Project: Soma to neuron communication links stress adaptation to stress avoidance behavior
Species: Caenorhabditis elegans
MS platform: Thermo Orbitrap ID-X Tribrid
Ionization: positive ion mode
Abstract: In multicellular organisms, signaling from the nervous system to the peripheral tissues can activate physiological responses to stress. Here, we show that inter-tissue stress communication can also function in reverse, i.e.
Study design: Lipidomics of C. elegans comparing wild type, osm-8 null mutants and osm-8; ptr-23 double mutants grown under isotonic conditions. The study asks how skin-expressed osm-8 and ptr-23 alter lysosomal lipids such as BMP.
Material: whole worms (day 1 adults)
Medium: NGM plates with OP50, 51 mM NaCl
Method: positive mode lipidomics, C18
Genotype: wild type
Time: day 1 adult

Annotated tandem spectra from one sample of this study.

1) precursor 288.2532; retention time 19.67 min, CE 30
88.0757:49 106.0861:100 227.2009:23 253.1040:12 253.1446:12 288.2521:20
Lauryl diethanolamide, CCCCCCCCCCCC(=O)N(CCO)CCO or a close isomer (C16H33NO3, [M+H]+). Likely class: Fatty Acyls. Confidence 0.98.
Structure candidates for C16H33NO3 [M+H]+, most likely first: Lauryl diethanolamide, CCCCCCCCCCCC(=O)N(CCO)CCO, p=0.16; not listed, p=0.84
Fragment ions: m/z 88.0757 C4H10NO+; m/z 106.0861 C4H12NO2+; m/z 227.2009 C14H27O2+; m/z 288.2521 C16H34NO3+ (precursor)

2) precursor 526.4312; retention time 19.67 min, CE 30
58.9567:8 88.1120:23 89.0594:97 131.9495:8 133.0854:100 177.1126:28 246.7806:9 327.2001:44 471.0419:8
Ion formula C27H60NO8+; adduct and structure open. Likely class: Organooxygen compounds. Confidence 0.99.
Fragment ions: m/z 327.2001 C14H31O8+

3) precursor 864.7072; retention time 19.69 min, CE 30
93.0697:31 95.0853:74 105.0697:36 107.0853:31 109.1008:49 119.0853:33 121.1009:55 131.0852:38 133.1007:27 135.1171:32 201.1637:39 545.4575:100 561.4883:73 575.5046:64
Ion formula C55H94NO6+; adduct and structure open. Confidence 0.99.
Fragment ions: m/z 93.0697 C7H9+; m/z 95.0853 C7H11+; m/z 105.0697 C8H9+; m/z 107.0853 C8H11+; m/z 109.1008 C8H13+; m/z 119.0853 C9H11+; m/z 121.1009 C9H13+; m/z 131.0852 C10H11+; m/z 133.1007 C10H13+; m/z 135.1171 C10H15+; m/z 201.1637 C15H21+; m/z 545.4575 C38H59NO+•; m/z 561.4883 C39H63NO+•; m/z 575.5046 C40H65NO+•

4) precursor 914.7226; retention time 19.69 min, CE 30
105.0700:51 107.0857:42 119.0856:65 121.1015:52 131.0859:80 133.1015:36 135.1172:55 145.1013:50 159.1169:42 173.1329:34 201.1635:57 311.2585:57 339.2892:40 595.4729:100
Ion formula C59H96NO6+; adduct and structure open. Confidence 1.00.
Fragment ions: m/z 105.0700 C8H9+; m/z 107.0857 C8H11+; m/z 119.0856 C9H11+; m/z 121.1015 C9H13+; m/z 131.0859 C10H11+; m/z 133.1015 C10H13+; m/z 135.1172 C10H15+; m/z 145.1013 C11H13+; m/z 159.1169 C12H15+; m/z 173.1329 C13H17+; m/z 201.1635 C15H21+; m/z 339.2892 C21H39O3+; m/z 595.4729 C42H61NO+•

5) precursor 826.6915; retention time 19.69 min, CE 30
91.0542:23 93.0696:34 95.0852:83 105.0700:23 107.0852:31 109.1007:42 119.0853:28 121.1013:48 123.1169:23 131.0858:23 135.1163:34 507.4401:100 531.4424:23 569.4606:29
Ion C52H92NO6+, likely [M+NH4]+ of C52H88O6; structure open. Confidence 0.97.
Fragment ions: m/z 91.0542 C7H7+; m/z 93.0696 C7H9+; m/z 95.0852 C7H11+; m/z 105.0700 C8H9+; m/z 107.0852 C8H11+; m/z 109.1007 C8H13+; m/z 119.0853 C9H11+; m/z 121.1013 C9H13+; m/z 123.1169 C9H15+; m/z 131.0858 C10H11+; m/z 135.1163 C10H15+; m/z 507.4401 C32H59O4+

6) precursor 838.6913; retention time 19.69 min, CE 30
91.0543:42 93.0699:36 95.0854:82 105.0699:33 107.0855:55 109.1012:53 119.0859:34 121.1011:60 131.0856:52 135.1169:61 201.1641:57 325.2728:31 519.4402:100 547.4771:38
Ion C53H92NO6+, likely [M+NH4]+ of C53H88O6; structure open. Likely class: Glycerolipids. Confidence 0.96.
Fragment ions: m/z 91.0543 C7H7+; m/z 93.0699 C7H9+; m/z 95.0854 C7H11+; m/z 105.0699 C8H9+; m/z 107.0855 C8H11+; m/z 109.1012 C8H13+; m/z 119.0859 C9H11+; m/z 121.1011 C9H13+; m/z 131.0856 C10H11+; m/z 135.1169 C10H15+; m/z 201.1641 C15H21+; m/z 325.2728 C20H37O3+; m/z 519.4402 C33H59O4+

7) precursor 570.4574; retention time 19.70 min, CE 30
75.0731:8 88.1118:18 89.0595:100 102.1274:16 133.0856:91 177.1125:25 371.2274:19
Ion C29H64NO9+, likely [M+NH4]+ of C29H60O9; structure open. Confidence 0.94.
Structure candidates for C29H60O9 [M+NH4]+, most likely first: CCCCCCCCCCCC(C)OCCOCCOCCOCCOCCOCCOCCOCCO, p=0.26; CCCCCCCCCCCCCOCCOCCOCCOCCOCCOCCOCCOCCO, p=0.14; CCCCCCCCCCC(CC)OCCOCCOCCOCCOCCOCCOCCOCCO (in silico), p=0.04; CCCCCCC(CCCCCC)OCCOCCOCCOCCOCCOCCOCCOCCO (in silico), p=0.03; not listed, p=0.53
Fragment ions: m/z 89.0595 C4H9O2+; m/z 133.0856 C6H13O3+; m/z 177.1125 C8H17O4+; m/z 371.2274 C16H35O9+

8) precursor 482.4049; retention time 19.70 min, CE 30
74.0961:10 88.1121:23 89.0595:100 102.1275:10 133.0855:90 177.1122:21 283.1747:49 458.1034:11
Ion formula C25H56NO7+; adduct and structure open. Likely class: Organooxygen compounds. Confidence 0.98.
Fragment ions: m/z 283.1747 C12H27O7+

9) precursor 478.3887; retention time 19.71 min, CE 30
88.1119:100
Ion formula C29H52NO4+; adduct and structure open. Likely class: Steroids and steroid derivatives. Confidence 0.93.
Fragment ions: m/z 88.1119 C5H14N+

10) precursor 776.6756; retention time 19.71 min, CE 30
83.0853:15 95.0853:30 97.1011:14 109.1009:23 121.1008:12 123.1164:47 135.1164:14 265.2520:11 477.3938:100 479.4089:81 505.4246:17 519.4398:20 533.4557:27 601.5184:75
Level 3: TG 45:3 | C48H86O6 | [M+NH4]+. Only the total of carbons and double bonds is known.
Fragment ions: m/z 83.0853 C6H11+; m/z 95.0853 C7H11+; m/z 97.1011 C7H13+; m/z 109.1009 C8H13+; m/z 121.1008 C9H13+; m/z 123.1164 C9H15+; m/z 135.1164 C10H15+; m/z 265.2520 C18H33O+; m/z 477.3938 C30H53O4+; m/z 479.4089 C30H55O4+; m/z 505.4246 C32H57O4+; m/z 519.4398 C33H59O4+; m/z 533.4557 C34H61O4+; m/z 601.5184 C39H69O4+

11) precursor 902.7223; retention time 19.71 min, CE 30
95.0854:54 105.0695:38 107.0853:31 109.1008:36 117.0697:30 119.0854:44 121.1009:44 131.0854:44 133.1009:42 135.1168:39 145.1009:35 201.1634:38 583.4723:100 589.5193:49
Ion formula C58H96NO6+; adduct and structure open. Confidence 1.00.
Fragment ions: m/z 95.0854 C7H11+; m/z 105.0695 C8H9+; m/z 107.0853 C8H11+; m/z 109.1008 C8H13+; m/z 117.0697 C9H9+; m/z 119.0854 C9H11+; m/z 121.1009 C9H13+; m/z 131.0854 C10H11+; m/z 133.1009 C10H13+; m/z 135.1168 C10H15+; m/z 145.1009 C11H13+; m/z 201.1634 C15H21+; m/z 583.4723 C38H63O4+; m/z 589.5193 C38H69O4+

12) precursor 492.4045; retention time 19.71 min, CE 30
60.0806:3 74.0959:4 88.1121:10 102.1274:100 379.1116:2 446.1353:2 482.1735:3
Ion formula probably C30H54NO4+. Confidence 0.65.
Fragment ions: m/z 88.1121 C5H14N+; m/z 102.1274 C6H16N+

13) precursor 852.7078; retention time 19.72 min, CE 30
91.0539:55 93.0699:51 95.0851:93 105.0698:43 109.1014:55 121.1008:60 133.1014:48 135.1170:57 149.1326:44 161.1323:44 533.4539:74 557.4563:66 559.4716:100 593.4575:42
[M+NH4]+ of TG 51:7, C54H90O6 (rule-based lipid annotation). Sum composition; the individual chains are not resolved.
Fragment ions: m/z 91.0539 C7H7+; m/z 93.0699 C7H9+; m/z 95.0851 C7H11+; m/z 105.0698 C8H9+; m/z 109.1014 C8H13+; m/z 121.1008 C9H13+; m/z 133.1014 C10H13+; m/z 135.1170 C10H15+; m/z 149.1326 C11H17+; m/z 161.1323 C12H17+; m/z 533.4539 C34H61O4+; m/z 557.4563 C36H61O4+; m/z 559.4716 C36H63O4+

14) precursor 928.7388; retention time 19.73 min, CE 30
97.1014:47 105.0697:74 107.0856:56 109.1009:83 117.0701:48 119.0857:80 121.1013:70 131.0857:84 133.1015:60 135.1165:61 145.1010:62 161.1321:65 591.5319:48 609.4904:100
Ion formula C60H98NO6+; adduct and structure open. Likely class: Glycerolipids. Confidence 1.00.
Fragment ions: m/z 97.1014 C7H13+; m/z 105.0697 C8H9+; m/z 107.0856 C8H11+; m/z 109.1009 C8H13+; m/z 117.0701 C9H9+; m/z 119.0857 C9H11+; m/z 121.1013 C9H13+; m/z 131.0857 C10H11+; m/z 133.1015 C10H13+; m/z 135.1165 C10H15+; m/z 145.1010 C11H13+; m/z 161.1321 C12H17+; m/z 591.5319 C38H71O4+; m/z 609.4904 C43H63NO+•

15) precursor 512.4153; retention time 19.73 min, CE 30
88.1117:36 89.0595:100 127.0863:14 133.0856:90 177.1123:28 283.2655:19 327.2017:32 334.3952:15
Ion formula C26H58NO8+; adduct and structure open. Confidence 0.99.
Fragment ions: m/z 89.0595 C4H9O2+; m/z 133.0856 C6H13O3+; m/z 177.1123 C8H17O4+

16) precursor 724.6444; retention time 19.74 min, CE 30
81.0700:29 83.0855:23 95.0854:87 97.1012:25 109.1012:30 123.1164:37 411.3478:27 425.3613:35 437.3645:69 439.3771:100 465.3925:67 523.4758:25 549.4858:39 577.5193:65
Lipid: TG 41:1 (C44H82O6, [M+NH4]+). Only the total of carbons and double bonds is known.
Fragment ions: m/z 81.0700 C6H9+; m/z 83.0855 C6H11+; m/z 95.0854 C7H11+; m/z 97.1012 C7H13+; m/z 109.1012 C8H13+; m/z 123.1164 C9H15+; m/z 425.3613 C26H49O4+; m/z 439.3771 C27H51O4+; m/z 465.3925 C29H53O4+; m/z 549.4858 C35H65O4+; m/z 577.5193 C37H69O4+

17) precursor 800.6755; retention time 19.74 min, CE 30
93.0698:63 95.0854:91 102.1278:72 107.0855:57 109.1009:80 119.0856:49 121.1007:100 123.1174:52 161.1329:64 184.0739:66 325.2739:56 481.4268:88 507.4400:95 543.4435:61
The ion is best explained as C50H90NO6+.
Fragment ions: m/z 93.0698 C7H9+; m/z 95.0854 C7H11+; m/z 102.1278 C6H16N+; m/z 107.0855 C8H11+; m/z 109.1009 C8H13+; m/z 119.0856 C9H11+; m/z 121.1007 C9H13+; m/z 123.1174 C9H15+; m/z 161.1329 C12H17+; m/z 325.2739 C20H37O3+; m/z 481.4268 C33H55NO+•; m/z 507.4400 C32H59O4+

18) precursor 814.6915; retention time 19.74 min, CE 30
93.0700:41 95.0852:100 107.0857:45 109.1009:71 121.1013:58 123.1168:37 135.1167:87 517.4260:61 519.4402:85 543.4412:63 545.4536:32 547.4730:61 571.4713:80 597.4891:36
[M+NH4]+ of TG 48:5, C51H88O6 (rule-based lipid annotation). Sum composition; the individual chains are not resolved.
Fragment ions: m/z 93.0700 C7H9+; m/z 95.0852 C7H11+; m/z 107.0857 C8H11+; m/z 109.1009 C8H13+; m/z 121.1013 C9H13+; m/z 123.1168 C9H15+; m/z 135.1167 C10H15+; m/z 519.4402 C33H59O4+; m/z 543.4412 C35H59O4+; m/z 571.4713 C37H63O4+

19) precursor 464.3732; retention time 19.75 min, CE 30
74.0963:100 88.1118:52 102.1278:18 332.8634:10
Ion formula C28H50NO4+; adduct and structure open. Confidence 0.98.
Fragment ions: m/z 74.0963 C4H12N+; m/z 88.1118 C5H14N+; m/z 102.1278 C6H16N+

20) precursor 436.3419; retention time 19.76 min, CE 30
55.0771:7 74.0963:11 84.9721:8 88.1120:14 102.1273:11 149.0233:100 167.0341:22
Ion C26H46NO4+, likely [M+NH4]+ of C26H42O4; structure open. Confidence 0.92.
Fragment ions: m/z 149.0233 C8H5O3+; m/z 167.0341 C8H7O4+

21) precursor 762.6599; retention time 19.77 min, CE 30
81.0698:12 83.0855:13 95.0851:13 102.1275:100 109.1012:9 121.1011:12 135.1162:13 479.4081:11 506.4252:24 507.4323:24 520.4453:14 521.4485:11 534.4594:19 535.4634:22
Ion formula C47H88NO6+; adduct and structure open. Likely class: Glycerolipids. Confidence 0.97.
Fragment ions: m/z 81.0698 C6H9+; m/z 83.0855 C6H11+; m/z 95.0851 C7H11+; m/z 109.1012 C8H13+; m/z 121.1011 C9H13+; m/z 135.1162 C10H15+; m/z 479.4081 C30H55O4+

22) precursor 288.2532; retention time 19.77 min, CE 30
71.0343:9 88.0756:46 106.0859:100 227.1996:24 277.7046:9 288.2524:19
Lauryl diethanolamide, CCCCCCCCCCCC(=O)N(CCO)CCO or a close isomer (C16H33NO3, [M+H]+). Likely class: Fatty Acyls. Confidence 0.99.
Structure candidates for C16H33NO3 [M+H]+, most likely first: Lauryl diethanolamide, CCCCCCCCCCCC(=O)N(CCO)CCO, p=0.16; not listed, p=0.84
Fragment ions: m/z 88.0756 C4H10NO+; m/z 106.0859 C4H12NO2+; m/z 227.1996 C14H27O2+; m/z 288.2524 C16H34NO3+ (precursor)

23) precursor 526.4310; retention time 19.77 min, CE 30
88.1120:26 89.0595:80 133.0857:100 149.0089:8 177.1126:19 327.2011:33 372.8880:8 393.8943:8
Ion formula C27H60NO8+; adduct and structure open. Confidence 0.99.
Fragment ions: m/z 327.2011 C14H31O8+

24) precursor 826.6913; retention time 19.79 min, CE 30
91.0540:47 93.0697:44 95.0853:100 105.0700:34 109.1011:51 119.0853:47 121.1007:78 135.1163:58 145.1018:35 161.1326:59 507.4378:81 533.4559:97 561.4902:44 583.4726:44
Ion formula C52H92NO6+; adduct and structure open. Confidence 1.00.
Fragment ions: m/z 91.0540 C7H7+; m/z 93.0697 C7H9+; m/z 95.0853 C7H11+; m/z 105.0700 C8H9+; m/z 109.1011 C8H13+; m/z 119.0853 C9H11+; m/z 121.1007 C9H13+; m/z 135.1163 C10H15+; m/z 145.1018 C11H13+; m/z 161.1326 C12H17+; m/z 533.4559 C34H61O4+; m/z 561.4902 C39H63NO+•; m/z 583.4726 C38H63O4+

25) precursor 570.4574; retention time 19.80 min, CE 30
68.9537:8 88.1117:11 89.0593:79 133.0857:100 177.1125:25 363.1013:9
Ion C29H64NO9+, likely [M+NH4]+ of C29H60O9; structure open. Likely class: Organooxygen compounds. Confidence 0.93.
Structure candidates for C29H60O9 [M+NH4]+, most likely first: CCCCCCCCCCCC(C)OCCOCCOCCOCCOCCOCCOCCOCCO, p=0.26; CCCCCCCCCCCCCOCCOCCOCCOCCOCCOCCOCCOCCO, p=0.14; CCCCCCCCCCC(CC)OCCOCCOCCOCCOCCOCCOCCOCCO (in silico), p=0.04; CCCCCCC(CCCCCC)OCCOCCOCCOCCOCCOCCOCCOCCO (in silico), p=0.03; not listed, p=0.53
Fragment ions: m/z 89.0593 C4H9O2+; m/z 133.0857 C6H13O3+; m/z 177.1125 C8H17O4+

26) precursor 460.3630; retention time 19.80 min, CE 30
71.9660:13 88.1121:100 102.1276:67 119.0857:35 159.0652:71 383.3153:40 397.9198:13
Ion formula C25H50NO6+; adduct and structure open. Confidence 0.96.
Fragment ions: m/z 119.0857 C9H11+; m/z 159.0652 C7H11O4+; m/z 383.3153 C23H43O4+

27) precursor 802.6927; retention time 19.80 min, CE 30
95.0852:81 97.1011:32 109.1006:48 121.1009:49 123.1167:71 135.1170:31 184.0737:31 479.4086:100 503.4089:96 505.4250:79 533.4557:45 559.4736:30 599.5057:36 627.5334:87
Level 4: C50H92NO6+.
Fragment ions: m/z 95.0852 C7H11+; m/z 97.1011 C7H13+; m/z 109.1006 C8H13+; m/z 121.1009 C9H13+; m/z 123.1167 C9H15+; m/z 135.1170 C10H15+; m/z 479.4086 C30H55O4+; m/z 503.4089 C32H55O4+; m/z 505.4250 C32H57O4+; m/z 533.4557 C34H61O4+; m/z 627.5334 C41H71O4+

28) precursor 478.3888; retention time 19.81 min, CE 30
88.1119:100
Ion formula C29H52NO4+; adduct and structure open. Confidence 0.97.
Fragment ions: m/z 88.1119 C5H14N+

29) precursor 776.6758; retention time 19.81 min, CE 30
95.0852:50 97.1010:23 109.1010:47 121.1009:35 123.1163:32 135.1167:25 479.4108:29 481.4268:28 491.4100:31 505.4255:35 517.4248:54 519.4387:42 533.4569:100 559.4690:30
Level 3: TG 45:3 | C48H86O6 | [M+NH4]+.
Fragment ions: m/z 95.0852 C7H11+; m/z 97.1010 C7H13+; m/z 109.1010 C8H13+; m/z 121.1009 C9H13+; m/z 123.1163 C9H15+; m/z 135.1167 C10H15+; m/z 505.4255 C32H57O4+; m/z 517.4248 C33H57O4+; m/z 519.4387 C33H59O4+; m/z 533.4569 C34H61O4+

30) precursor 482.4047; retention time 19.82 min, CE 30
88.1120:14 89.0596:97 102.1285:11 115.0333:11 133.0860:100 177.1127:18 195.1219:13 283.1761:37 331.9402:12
Ion C25H56NO7+, likely [M+NH4]+ of C25H52O7; structure open. Likely class: Organooxygen compounds. Confidence 0.93.
Structure candidates for C25H52O7 [M+NH4]+, most likely first: CCCCCCCCCCCCCOCCOCCOCCOCCOCCOCCO, p=0.28; CCCCCCCCCCCC(C)OCCOCCOCCOCCOCCOCCO (in silico), p=0.06; not listed, p=0.66
Fragment ions: m/z 195.1219 C8H19O5+
